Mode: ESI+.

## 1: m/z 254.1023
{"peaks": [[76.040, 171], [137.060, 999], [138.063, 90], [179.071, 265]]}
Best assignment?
C12H16NO5+; most likely C12H15NO5 as [M+H]+. No structure assigned. Class: Carboxylic acids and derivatives. Estimated probability 0.97. RT 122 s.
Structure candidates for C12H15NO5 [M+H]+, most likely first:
- 2-[3-(4-hydroxy-3-methoxyphenyl)propanoylamino]acetic acid, COc1cc(CCC(=O)NCC(=O)O)ccc1O (in silico) (15%)
- not listed (85%)
Peak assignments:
- 76.040 C2H6NO2+
- 137.060 C8H9O2+
- 179.071 C10H11O3+ (loss of C2H5NO2)

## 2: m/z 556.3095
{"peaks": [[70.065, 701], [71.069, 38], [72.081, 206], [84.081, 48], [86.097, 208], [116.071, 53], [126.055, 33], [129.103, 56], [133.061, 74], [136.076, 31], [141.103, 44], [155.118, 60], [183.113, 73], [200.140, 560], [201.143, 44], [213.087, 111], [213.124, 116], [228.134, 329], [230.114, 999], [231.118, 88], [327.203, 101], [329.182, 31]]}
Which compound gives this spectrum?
C24H42N7O8+; most likely C24H41N7O8 as [M+H]+. No structure assigned. Estimated probability 0.96. RT 132 s.
Structure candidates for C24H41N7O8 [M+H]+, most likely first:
- CCC(C)C(NC(=O)C(N)CC(N)=O)C(=O)NC(C(=O)N1CCCC1C(=O)NC(CC(N)=O)C(=O)O)C(C)C (in silico) (12%)
- CC(C)CC(NC(=O)C(N)CC(N)=O)C(=O)NC(C(=O)N1CCCC1C(=O)NC(CC(N)=O)C(=O)O)C(C)C (in silico) (3%)
- not listed (85%)
Peak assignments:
- 70.065 C4H8N+
- 72.081 C4H10N+
- 84.081 C5H10N+
- 86.097 C5H12N+
- 116.071 C5H10NO2+
- 129.103 C6H13N2O+
- 133.061 C4H9N2O3+
- 141.103 C7H13N2O+
- 155.118 C8H15N2O+
- 183.113 C9H15N2O2+
- 200.140 C9H18N3O2+
- 213.087 C9H13N2O4+
- 213.124 C10H17N2O3+
- 228.134 C10H18N3O3+
- 230.114 C9H16N3O4+

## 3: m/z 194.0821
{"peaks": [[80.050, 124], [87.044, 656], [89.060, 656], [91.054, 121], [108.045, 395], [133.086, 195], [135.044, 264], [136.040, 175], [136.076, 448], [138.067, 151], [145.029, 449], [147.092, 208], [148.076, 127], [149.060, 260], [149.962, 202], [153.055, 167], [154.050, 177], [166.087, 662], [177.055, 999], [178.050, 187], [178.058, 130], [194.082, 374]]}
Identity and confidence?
Ion formula C10H12NO3+; adduct and structure open. Estimated probability 0.91. RT 134 s.
Peak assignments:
- 80.050 C5H6N+
- 87.044 C4H7O2+
- 89.060 C4H9O2+
- 91.054 C7H7+
- 108.045 C6H6NO+ (loss of C4H6O2)
- 135.044 C8H7O2+ (loss of C2H5NO)
- 136.040 C7H6NO2+ (loss of C3H6O)
- 136.076 C8H10NO+ (loss of C2H2O2)
- 145.029 C9H5O2+ (loss of CH7NO)
- 148.076 C9H10NO+ (loss of CH2O2)
- 149.060 C9H9O2+ (loss of CH3NO)
- 153.055 C8H9O3+ (loss of C2H3N)
- 154.050 C7H8NO3+ (loss of C3H4)
- 166.087 C9H12NO2+ (loss of CO)
- 177.055 C10H9O3+ (loss of NH3)
- 178.050 C9H8NO3+ (loss of CH4)
- 194.082 C10H12NO3+ precursor

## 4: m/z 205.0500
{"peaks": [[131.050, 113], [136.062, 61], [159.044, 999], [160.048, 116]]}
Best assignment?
Ion formula probably C11H9O4+. Estimated probability 0.84. RT 141 s.
Peak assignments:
- 131.050 C9H7O+ (loss of C2H2O3)
- 159.044 C10H7O2+ (loss of CH2O2)

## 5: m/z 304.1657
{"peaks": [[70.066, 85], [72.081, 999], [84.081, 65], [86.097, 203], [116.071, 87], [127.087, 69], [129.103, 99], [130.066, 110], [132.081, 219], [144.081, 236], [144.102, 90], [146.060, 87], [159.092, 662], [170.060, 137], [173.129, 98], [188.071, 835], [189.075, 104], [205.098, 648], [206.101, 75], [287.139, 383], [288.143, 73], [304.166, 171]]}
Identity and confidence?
Formula C16H21N3O3, ion [M+H]+. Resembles Val-trp (CC(C)C(N)C(=O)NC(Cc1c[nH]c2ccccc12)C(=O)O) but not peak for peak; possibly an isomer. Compound class: Organic acids and derivatives / Carboxylic acids and derivatives. RT 138 s.
Peak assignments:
- 70.066 C4H8N+
- 72.081 C4H10N+
- 84.081 C5H10N+
- 86.097 C5H12N+
- 116.071 C5H10NO2+
- 127.087 C6H11N2O+
- 129.103 C6H13N2O+
- 130.066 C9H8N+
- 132.081 C9H10N+
- 144.081 C10H10N+
- 144.102 C7H14NO2+
- 146.060 C9H8NO+
- 159.092 C10H11N2+
- 170.060 C11H8NO+
- 173.129 C8H17N2O2+
- 188.071 C11H10NO2+
- 205.098 C11H13N2O2+ (loss of C5H9NO)
- 287.139 C16H19N2O3+ (loss of NH3)
- 304.166 C16H22N3O3+ precursor

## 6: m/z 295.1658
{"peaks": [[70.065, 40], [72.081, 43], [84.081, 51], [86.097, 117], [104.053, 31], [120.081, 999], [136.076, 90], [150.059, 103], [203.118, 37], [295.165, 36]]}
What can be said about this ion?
Ion formula C15H23N2O4+; adduct and structure open. Class: Carboxylic acids and derivatives. Estimated probability 0.98. RT 131 s.
Peak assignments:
- 70.065 C4H8N+
- 72.081 C4H10N+
- 84.081 C5H10N+
- 86.097 C5H12N+
- 120.081 C8H10N+
- 136.076 C8H10NO+
- 295.165 C15H23N2O4+ precursor

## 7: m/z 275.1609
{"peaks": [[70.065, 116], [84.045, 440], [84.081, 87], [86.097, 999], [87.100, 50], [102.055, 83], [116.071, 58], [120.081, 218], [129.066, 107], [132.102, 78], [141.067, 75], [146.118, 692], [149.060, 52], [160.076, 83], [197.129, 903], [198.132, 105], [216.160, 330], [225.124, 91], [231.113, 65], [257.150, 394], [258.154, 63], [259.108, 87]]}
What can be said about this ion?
C12H23N2O5+; most likely C12H22N2O5 as [M+H]+. No structure assigned. Class: Carboxylic acids and derivatives. Estimated probability 0.99. RT 133 s.
Structure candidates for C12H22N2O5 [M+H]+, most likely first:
- COC(=O)C(CC(C)C)NC(=O)C(N)CCC(=O)O (in silico) (18%)
- not listed (82%)
Peak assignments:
- 70.065 C4H8N+
- 84.045 C4H6NO+
- 84.081 C5H10N+
- 86.097 C5H12N+
- 102.055 C4H8NO2+
- 116.071 C5H10NO2+
- 120.081 C8H10N+
- 129.066 C5H9N2O2+
- 132.102 C6H14NO2+
- 141.067 C6H9N2O2+
- 146.118 C7H16NO2+
- 149.060 C9H9O2+
- 160.076 C10H10NO+
- 197.129 C10H17N2O2+ (loss of C2H6O3)
- 216.160 C11H22NO3+ (loss of CHNO2)
- 225.124 C11H17N2O3+ (loss of CH6O2)
- 257.150 C12H21N2O4+ (loss of H2O)

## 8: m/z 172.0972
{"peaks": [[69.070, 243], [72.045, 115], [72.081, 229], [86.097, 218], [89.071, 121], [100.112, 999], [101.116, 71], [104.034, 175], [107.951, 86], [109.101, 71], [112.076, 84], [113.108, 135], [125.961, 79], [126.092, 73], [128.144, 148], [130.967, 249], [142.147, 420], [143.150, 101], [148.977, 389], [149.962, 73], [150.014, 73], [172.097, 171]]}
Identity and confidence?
Ion formula C8H14NO3+; adduct and structure open. Class: Carboxylic acids and derivatives. Possibly formed in the source. Estimated probability 0.99. RT 134 s.
Peak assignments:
- 69.070 C5H9+
- 72.045 C3H6NO+
- 72.081 C4H10N+
- 86.097 C5H12N+ (loss of C3H2O3)
- 100.112 C6H14N+ (loss of C2O3)
- 104.034 C3H6NO3+ (loss of C5H8)
- 112.076 C6H10NO+ (loss of C2H4O2)
- 126.092 C7H12NO+ (loss of CH2O2)
- 172.097 C8H14NO3+ precursor

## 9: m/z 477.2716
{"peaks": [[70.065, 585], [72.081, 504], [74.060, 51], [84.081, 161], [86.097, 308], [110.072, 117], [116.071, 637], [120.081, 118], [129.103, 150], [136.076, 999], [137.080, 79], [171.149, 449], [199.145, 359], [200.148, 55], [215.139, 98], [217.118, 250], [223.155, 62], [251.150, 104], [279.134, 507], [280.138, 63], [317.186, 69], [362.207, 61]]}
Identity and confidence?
C24H37N4O6+; most likely C24H36N4O6 as [M+H]+. No structure assigned. Class: Polypeptides. Estimated probability 0.98. RT 144 s.
Structure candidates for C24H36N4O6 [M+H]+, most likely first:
- CC(C)C(N)C(=O)NC(C(=O)NC(Cc1ccc(O)cc1)C(=O)N1CCCC1C(=O)O)C(C)C (in silico) (19%)
- not listed (81%)
Peak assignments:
- 70.065 C4H8N+
- 72.081 C4H10N+
- 74.060 C3H8NO+
- 84.081 C5H10N+
- 86.097 C5H12N+
- 110.072 C5H8N3+
- 116.071 C5H10NO2+
- 120.081 C8H10N+
- 129.103 C6H13N2O+
- 136.076 C8H10NO+
- 171.149 C9H19N2O+
- 199.145 C10H19N2O2+
- 215.139 C10H19N2O3+
- 217.118 C9H17N2O4+
- 279.134 C14H19N2O4+
- 317.186 C18H25N2O3+
- 362.207 C19H28N3O4+

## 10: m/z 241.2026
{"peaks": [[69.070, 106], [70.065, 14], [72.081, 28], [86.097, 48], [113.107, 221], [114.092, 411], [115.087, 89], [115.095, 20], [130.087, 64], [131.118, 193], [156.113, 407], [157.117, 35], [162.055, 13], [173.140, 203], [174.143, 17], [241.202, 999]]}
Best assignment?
C12H25N4O+; most likely C12H24N4O as [M+H]+. No structure assigned. Class: Carboxylic acids and derivatives. Estimated probability 0.98. RT 135 s.
Structure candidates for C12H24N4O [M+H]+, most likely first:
- CC(=O)NCCCCNC(N)=NCC=C(C)C (29%)
- CC(=O)NCCCCN(CC=C(C)C)C(=N)N (24%)
- not listed (47%)
Peak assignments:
- 69.070 C5H9+
- 72.081 C4H10N+
- 86.097 C5H12N+
- 113.107 C6H13N2+
- 114.092 C6H12NO+
- 115.087 C5H11N2O+
- 131.118 C6H15N2O+
- 156.113 C7H14N3O+ (loss of C5H11N)
- 173.140 C7H17N4O+ (loss of C5H8)
- 241.202 C12H25N4O+ precursor

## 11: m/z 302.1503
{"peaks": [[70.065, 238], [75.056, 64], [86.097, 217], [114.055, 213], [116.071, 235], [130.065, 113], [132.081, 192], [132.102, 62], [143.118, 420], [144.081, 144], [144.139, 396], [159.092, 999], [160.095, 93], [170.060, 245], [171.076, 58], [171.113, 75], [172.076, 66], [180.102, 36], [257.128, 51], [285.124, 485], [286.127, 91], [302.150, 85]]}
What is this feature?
Ion formula C16H20N3O3+; adduct and structure open. Class: Carboxylic acids and derivatives. Estimated probability 1.00. RT 147 s.
Peak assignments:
- 70.065 C4H8N+
- 75.056 C2H7N2O+
- 86.097 C5H12N+
- 114.055 C5H8NO2+
- 116.071 C5H10NO2+
- 130.065 C9H8N+
- 132.081 C9H10N+
- 132.102 C6H14NO2+
- 143.118 C7H15N2O+
- 144.081 C10H10N+
- 159.092 C10H11N2+
- 170.060 C11H8NO+
- 171.076 C7H11N2O3+
- 171.113 C8H15N2O2+
- 172.076 C11H10NO+
- 257.128 C15H17N2O2+ (loss of CH3NO)
- 285.124 C16H17N2O3+ (loss of NH3)
- 302.150 C16H20N3O3+ precursor

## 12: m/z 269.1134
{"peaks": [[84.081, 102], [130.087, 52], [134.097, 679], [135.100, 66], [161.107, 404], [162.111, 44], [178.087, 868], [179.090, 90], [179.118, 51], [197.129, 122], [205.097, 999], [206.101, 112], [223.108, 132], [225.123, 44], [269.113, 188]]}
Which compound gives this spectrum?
Ion formula C12H17N2O5+; adduct and structure open. Class: Carboxylic acids and derivatives. Estimated probability 1.00. RT 124 s.
Peak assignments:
- 84.081 C5H10N+
- 130.087 C6H12NO2+
- 134.097 C9H12N+
- 161.107 C10H13N2+
- 178.087 C10H12NO2+ (loss of C2H5NO3)
- 179.118 C10H15N2O+ (loss of C2H2O4)
- 197.129 C10H17N2O2+ (loss of C2O3)
- 205.097 C11H13N2O2+ (loss of CH2O2 + H2O)
- 223.108 C11H15N2O3+ (loss of CH2O2)
- 225.123 C11H17N2O3+ (loss of CO2)
- 269.113 C12H17N2O5+ precursor

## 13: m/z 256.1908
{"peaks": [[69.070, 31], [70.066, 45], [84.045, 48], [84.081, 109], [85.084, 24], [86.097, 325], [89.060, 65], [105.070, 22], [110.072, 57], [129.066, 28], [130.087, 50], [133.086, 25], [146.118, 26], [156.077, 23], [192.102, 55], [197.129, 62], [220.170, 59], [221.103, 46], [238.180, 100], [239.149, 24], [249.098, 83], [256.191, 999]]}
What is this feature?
C14H26NO3+; most likely C14H25NO3 as [M+H]+. No structure assigned. Estimated probability 0.81. RT 129 s.
Peak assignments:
- 69.070 C5H9+
- 70.066 C4H8N+
- 84.045 C4H6NO+
- 84.081 C5H10N+
- 86.097 C5H12N+
- 105.070 C8H9+
- 130.087 C6H12NO2+
- 146.118 C7H16NO2+
- 220.170 C14H22NO+ (loss of 2 H2O)
- 238.180 C14H24NO2+ (loss of H2O)
- 256.191 C14H26NO3+ precursor

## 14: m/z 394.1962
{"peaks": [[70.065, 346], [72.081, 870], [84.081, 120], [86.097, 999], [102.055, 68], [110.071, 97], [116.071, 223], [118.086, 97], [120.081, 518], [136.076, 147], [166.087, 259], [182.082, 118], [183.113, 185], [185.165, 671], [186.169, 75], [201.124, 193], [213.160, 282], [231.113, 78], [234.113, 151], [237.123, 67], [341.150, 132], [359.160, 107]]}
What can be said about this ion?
C19H28N3O6+; most likely C19H27N3O6 as [M+H]+. No structure assigned. Estimated probability 0.98. RT 144 s.
Structure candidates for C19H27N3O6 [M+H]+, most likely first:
- Val-Glu-Phe, CC(C)C(N)C(=O)NC(CCC(=O)O)C(=O)NC(Cc1ccccc1)C(=O)O (47%)
- Glu-Val-Phe, CC(C)C(NC(=O)C(N)CCC(=O)O)C(=O)NC(Cc1ccccc1)C(=O)O (18%)
- not listed (35%)
Peak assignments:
- 70.065 C4H8N+
- 72.081 C4H10N+
- 84.081 C5H10N+
- 86.097 C5H12N+
- 102.055 C4H8NO2+
- 110.071 C5H8N3+
- 116.071 C5H10NO2+
- 118.086 C5H12NO2+
- 120.081 C8H10N+
- 136.076 C8H10NO+
- 166.087 C9H12NO2+
- 182.082 C9H12NO3+
- 183.113 C9H15N2O2+
- 185.165 C10H21N2O+
- 201.124 C9H17N2O3+
- 213.160 C11H21N2O2+
- 231.113 C13H15N2O2+
- 234.113 C13H16NO3+
- 237.123 C12H17N2O3+
- 341.150 C19H21N2O4+ (loss of 2 H2O + NH3)
- 359.160 C19H23N2O5+ (loss of H2O + NH3)

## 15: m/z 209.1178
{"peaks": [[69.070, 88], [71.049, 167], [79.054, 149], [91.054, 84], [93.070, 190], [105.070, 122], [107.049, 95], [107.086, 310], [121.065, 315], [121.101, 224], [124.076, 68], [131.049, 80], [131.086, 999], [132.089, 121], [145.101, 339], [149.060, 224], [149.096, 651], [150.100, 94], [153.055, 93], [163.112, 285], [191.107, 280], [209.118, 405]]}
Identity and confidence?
Ion formula C12H17O3+; adduct and structure open. Estimated probability 1.00. RT 149 s.
Peak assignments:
- 69.070 C5H9+
- 71.049 C4H7O+
- 79.054 C6H7+
- 91.054 C7H7+
- 93.070 C7H9+
- 105.070 C8H9+
- 107.049 C7H7O+
- 107.086 C8H11+
- 121.065 C8H9O+ (loss of C4H8O2)
- 121.101 C9H13+ (loss of C3H4O3)
- 131.049 C9H7O+ (loss of C3H10O2)
- 131.086 C10H11+ (loss of C2H6O3)
- 145.101 C11H13+ (loss of CH2O2 + H2O)
- 149.060 C9H9O2+ (loss of C3H8O)
- 149.096 C10H13O+ (loss of C2H4O2)
- 153.055 C8H9O3+ (loss of C4H8)
- 163.112 C11H15O+ (loss of CH2O2)
- 191.107 C12H15O2+ (loss of H2O)
- 209.118 C12H17O3+ precursor

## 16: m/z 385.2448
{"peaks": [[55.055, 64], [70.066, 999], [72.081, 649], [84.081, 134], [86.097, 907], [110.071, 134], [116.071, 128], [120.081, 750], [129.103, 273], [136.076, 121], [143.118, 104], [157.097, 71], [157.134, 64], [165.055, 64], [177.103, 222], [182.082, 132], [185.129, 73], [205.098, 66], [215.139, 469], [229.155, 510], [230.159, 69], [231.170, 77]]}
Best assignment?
C18H33N4O5+; most likely C18H32N4O5 as [M+H]+. No structure assigned. Class: Polypeptides. Estimated probability 0.97. RT 147 s.
Peak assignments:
- 55.055 C4H7+
- 70.066 C4H8N+
- 72.081 C4H10N+
- 84.081 C5H10N+
- 86.097 C5H12N+
- 110.071 C5H8N3+
- 116.071 C5H10NO2+
- 120.081 C8H10N+
- 129.103 C6H13N2O+
- 136.076 C8H10NO+
- 143.118 C7H15N2O+
- 157.097 C7H13N2O2+
- 157.134 C8H17N2O+
- 165.055 C9H9O3+
- 177.103 C10H13N2O+
- 182.082 C9H12NO3+
- 185.129 C9H17N2O2+
- 205.098 C11H13N2O2+
- 215.139 C10H19N2O3+
- 229.155 C11H21N2O3+
- 231.170 C11H23N2O3+

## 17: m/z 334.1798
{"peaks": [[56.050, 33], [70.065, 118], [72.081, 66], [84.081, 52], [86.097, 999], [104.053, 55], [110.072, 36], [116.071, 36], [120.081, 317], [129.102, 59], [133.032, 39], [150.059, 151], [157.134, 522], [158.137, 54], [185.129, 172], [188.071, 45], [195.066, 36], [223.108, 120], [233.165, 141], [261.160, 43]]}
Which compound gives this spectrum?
C14H28N3O4S+; most likely C14H27N3O4S as [M+H]+. No structure assigned. Estimated probability 0.96. RT 131 s.
Structure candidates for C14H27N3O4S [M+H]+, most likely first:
- Ala-Ile-Met, CCC(C)C(NC(=O)C(C)N)C(=O)NC(CCSC)C(=O)O (30%)
- Ala-Leu-Met, CSCCC(NC(=O)C(CC(C)C)NC(=O)C(C)N)C(=O)O (8%)
- not listed (62%)
Peak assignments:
- 70.065 C4H8N+
- 72.081 C4H10N+
- 84.081 C5H10N+
- 86.097 C5H12N+
- 104.053 C4H10NS+
- 120.081 C8H10N+
- 129.102 C6H13N2O+
- 150.059 C5H12NO2S+
- 157.134 C8H17N2O+
- 185.129 C9H17N2O2+
- 223.108 C11H15N2O3+
- 233.165 C14H21N2O+

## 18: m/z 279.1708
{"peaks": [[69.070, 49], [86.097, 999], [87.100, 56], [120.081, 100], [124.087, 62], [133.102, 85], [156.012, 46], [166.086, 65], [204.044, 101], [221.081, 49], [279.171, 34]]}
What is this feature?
C15H23N2O3+; most likely C15H22N2O3 as [M+H]+. No structure assigned. Class: Carboxylic acids and derivatives. Estimated probability 0.98. RT 148 s.
Structure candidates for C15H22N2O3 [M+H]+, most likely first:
- H-Ile-Phe, CCC(C)C(N)C(=O)NC(Cc1ccccc1)C(=O)O (16%)
- H-Leu-Phe-OH, CC(C)CC(N)C(=O)NC(Cc1ccccc1)C(=O)O (12%)
- not listed (72%)
Peak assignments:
- 69.070 C5H9+
- 86.097 C5H12N+
- 120.081 C8H10N+
- 133.102 C10H13+
- 166.086 C9H12NO2+
- 279.171 C15H23N2O3+ precursor

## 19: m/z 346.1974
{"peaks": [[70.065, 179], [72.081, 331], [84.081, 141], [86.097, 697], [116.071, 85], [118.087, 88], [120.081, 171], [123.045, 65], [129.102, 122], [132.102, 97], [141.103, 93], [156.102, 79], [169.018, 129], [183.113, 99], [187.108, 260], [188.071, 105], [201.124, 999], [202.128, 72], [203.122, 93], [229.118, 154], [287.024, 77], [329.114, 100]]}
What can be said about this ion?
C15H28N3O6+; most likely C15H27N3O6 as [M+H]+. No structure assigned. Estimated probability 0.97. RT 137 s.
Peak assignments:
- 70.065 C4H8N+
- 72.081 C4H10N+
- 84.081 C5H10N+
- 86.097 C5H12N+
- 116.071 C5H10NO2+
- 118.087 C5H12NO2+
- 120.081 C8H10N+
- 123.045 C7H7O2+
- 129.102 C6H13N2O+
- 132.102 C6H14NO2+
- 141.103 C7H13N2O+
- 156.102 C8H14NO2+
- 183.113 C9H15N2O2+
- 187.108 C8H15N2O3+
- 188.071 C11H10NO2+
- 201.124 C9H17N2O3+
- 229.118 C10H17N2O4+

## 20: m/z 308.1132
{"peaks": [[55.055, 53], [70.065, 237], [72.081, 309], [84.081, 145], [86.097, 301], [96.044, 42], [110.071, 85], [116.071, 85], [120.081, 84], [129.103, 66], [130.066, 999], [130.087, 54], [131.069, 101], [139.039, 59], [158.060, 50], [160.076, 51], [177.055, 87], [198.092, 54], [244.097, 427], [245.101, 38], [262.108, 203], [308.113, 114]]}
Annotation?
C15H18NO6+; most likely C15H17NO6 as [M+H]+. No structure assigned. Estimated probability 0.98. RT 144 s.
Structure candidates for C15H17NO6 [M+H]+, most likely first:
- O=C(Cc1c[nH]c2ccccc12)C(=O)C(O)C(O)C(O)CO (in silico) (10%)
- O=C(O)Cc1cn(C2OC(CO)C(O)C2O)c2ccccc12 (in silico) (5%)
- O=C1OC(C(O)CO)C(O)C1(O)Cc1c[nH]c2ccccc12 (5%)
- 4,5,6,7-tetrahydroxy-1-(1H-indol-2-yl)heptane-2,3-dione, O=C(Cc1cc2ccccc2[nH]1)C(=O)C(O)C(O)C(O)CO (4%)
- not listed (76%)
Peak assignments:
- 55.055 C4H7+
- 70.065 C4H8N+
- 72.081 C4H10N+
- 84.081 C5H10N+
- 86.097 C5H12N+
- 96.044 C5H6NO+
- 116.071 C5H10NO2+
- 120.081 C8H10N+
- 130.066 C9H8N+
- 130.087 C6H12NO2+
- 139.039 C7H7O3+
- 158.060 C10H8NO+
- 160.076 C10H10NO+
- 177.055 C10H9O3+
- 198.092 C13H12NO+
- 244.097 C14H14NO3+ (loss of CH2O2 + H2O)
- 262.108 C14H16NO4+ (loss of CH2O2)
- 308.113 C15H18NO6+ precursor

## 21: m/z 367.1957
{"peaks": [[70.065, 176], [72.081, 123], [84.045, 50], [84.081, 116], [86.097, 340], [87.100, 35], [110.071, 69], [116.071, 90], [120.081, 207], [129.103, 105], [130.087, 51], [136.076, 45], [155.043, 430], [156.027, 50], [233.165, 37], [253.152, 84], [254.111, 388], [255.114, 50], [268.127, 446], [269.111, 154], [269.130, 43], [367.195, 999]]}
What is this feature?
C15H28N4NaO5+; most likely C15H28N4O5 as [M+Na]+. No structure assigned. Estimated probability 0.94. RT 125 s.
Peak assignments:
- 70.065 C4H8N+
- 72.081 C4H10N+
- 84.045 C4H6NO+
- 84.081 C5H10N+
- 86.097 C5H12N+
- 110.071 C5H8N3+
- 116.071 C5H10NO2+
- 120.081 C8H10N+
- 129.103 C6H13N2O+
- 130.087 C6H12NO2+
- 136.076 C8H10NO+
- 155.043 C4H8N2NaO3+
- 156.027 C4H7NNaO4+
- 233.165 C14H21N2O+
- 253.152 C11H22N2NaO3+
- 254.111 C9H17N3NaO4+
- 268.127 C10H19N3NaO4+ (loss of C5H9NO)
- 269.111 C10H18N2NaO5+ (loss of C5H10N2)
- 367.195 C15H28N4NaO5+ precursor

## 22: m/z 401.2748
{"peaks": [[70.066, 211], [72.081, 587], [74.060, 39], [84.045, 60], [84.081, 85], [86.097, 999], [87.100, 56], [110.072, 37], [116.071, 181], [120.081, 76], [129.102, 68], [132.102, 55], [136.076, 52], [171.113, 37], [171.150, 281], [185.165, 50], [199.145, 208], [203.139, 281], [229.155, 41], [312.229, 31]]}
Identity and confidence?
C19H37N4O5+; most likely C19H36N4O5 as [M+H]+. No structure assigned. Estimated probability 0.97. RT 134 s.
Structure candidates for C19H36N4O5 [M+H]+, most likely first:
- CCC(C)C(NC(=O)C(NC(=O)C(N)C(C)C)C(C)C)C(=O)NC(C)C(=O)O (13%)
- CCC(C)C(NC(=O)C(C)NC(=O)C(NC(=O)C(N)C(C)C)C(C)C)C(=O)O (in silico) (6%)
- CC(C)CC(NC(=O)C(C)NC(=O)C(NC(=O)C(N)C(C)C)C(C)C)C(=O)O (in silico) (5%)
- not listed (76%)
Peak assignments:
- 70.066 C4H8N+
- 72.081 C4H10N+
- 84.045 C4H6NO+
- 84.081 C5H10N+
- 86.097 C5H12N+
- 116.071 C5H10NO2+
- 120.081 C8H10N+
- 129.102 C6H13N2O+
- 132.102 C6H14NO2+
- 136.076 C8H10NO+
- 171.150 C9H19N2O+
- 185.165 C10H21N2O+
- 199.145 C10H19N2O2+
- 203.139 C9H19N2O3+
- 229.155 C11H21N2O3+

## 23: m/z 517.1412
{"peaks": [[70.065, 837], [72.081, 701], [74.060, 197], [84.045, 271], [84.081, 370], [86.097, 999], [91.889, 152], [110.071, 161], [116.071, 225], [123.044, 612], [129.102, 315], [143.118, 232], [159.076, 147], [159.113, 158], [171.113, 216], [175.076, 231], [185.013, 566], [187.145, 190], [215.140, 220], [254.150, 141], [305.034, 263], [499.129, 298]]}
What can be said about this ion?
Formula C18H19F3N8O7 ([M+H]+), rings plus double bonds: 12. No structure assigned. RT 136 s.
Peak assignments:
- 70.065 C4H8N+
- 72.081 C4H10N+
- 74.060 C3H8NO+
- 84.045 C4H6NO+
- 84.081 C5H10N+
- 86.097 C5H12N+
- 110.071 C5H8N3+
- 116.071 C5H10NO2+
- 123.044 C7H7O2+
- 129.102 C6H13N2O+
- 143.118 C7H15N2O+
- 159.076 C6H11N2O3+
- 159.113 C7H15N2O2+
- 171.113 C8H15N2O2+
- 215.140 C10H19N2O3+
- 254.150 C12H20N3O3+
- 499.129 C18H18F3N8O6+ (loss of H2O)

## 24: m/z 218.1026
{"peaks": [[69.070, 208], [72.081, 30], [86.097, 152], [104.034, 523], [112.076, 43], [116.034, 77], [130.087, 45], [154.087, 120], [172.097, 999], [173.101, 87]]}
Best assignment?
C9H16NO5+; most likely C9H15NO5 as [M+H]+. No structure assigned. Class: Carboxylic acids and derivatives. Estimated probability 0.99. RT 133 s.
Structure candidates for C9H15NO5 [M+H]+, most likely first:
- 2-[(2-carboxyacetyl)amino]-3-methylpentanoic acid, CCC(C)C(NC(=O)CC(=O)O)C(=O)O (in silico) (19%)
- not listed (81%)
Peak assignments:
- 69.070 C5H9+
- 86.097 C5H12N+
- 104.034 C3H6NO3+
- 112.076 C6H10NO+
- 116.034 C4H6NO3+
- 130.087 C6H12NO2+ (loss of C3H4O3)
- 154.087 C8H12NO2+ (loss of CH2O2 + H2O)
- 172.097 C8H14NO3+ (loss of CH2O2)

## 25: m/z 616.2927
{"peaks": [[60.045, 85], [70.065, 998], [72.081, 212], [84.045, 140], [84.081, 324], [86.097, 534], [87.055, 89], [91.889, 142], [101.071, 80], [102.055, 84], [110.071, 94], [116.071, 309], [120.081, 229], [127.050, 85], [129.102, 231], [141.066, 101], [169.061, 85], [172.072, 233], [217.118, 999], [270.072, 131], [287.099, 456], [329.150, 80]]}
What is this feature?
C25H42N7O11+; most likely C25H41N7O11 as [M+H]+. No structure assigned. Class: Peptidomimetics. Estimated probability 0.91. RT 127 s.
Peak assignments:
- 60.045 C2H6NO+
- 70.065 C4H8N+
- 72.081 C4H10N+
- 84.045 C4H6NO+
- 84.081 C5H10N+
- 86.097 C5H12N+
- 87.055 C3H7N2O+
- 101.071 C4H9N2O+
- 102.055 C4H8NO2+
- 110.071 C5H8N3+
- 116.071 C5H10NO2+
- 120.081 C8H10N+
- 127.050 C5H7N2O2+
- 129.102 C6H13N2O+
- 141.066 C6H9N2O2+
- 169.061 C7H9N2O3+
- 172.072 C6H10N3O3+
- 217.118 C9H17N2O4+
- 270.072 C10H12N3O6+
- 287.099 C10H15N4O6+
- 329.150 C18H21N2O4+

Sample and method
Organism or sample type: Homo sapiens
Mass spectrometer: Q Exactive
Preparation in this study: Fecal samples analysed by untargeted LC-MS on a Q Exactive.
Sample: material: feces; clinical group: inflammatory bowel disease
Study: IBD Stool Samples Metabolomics
Repository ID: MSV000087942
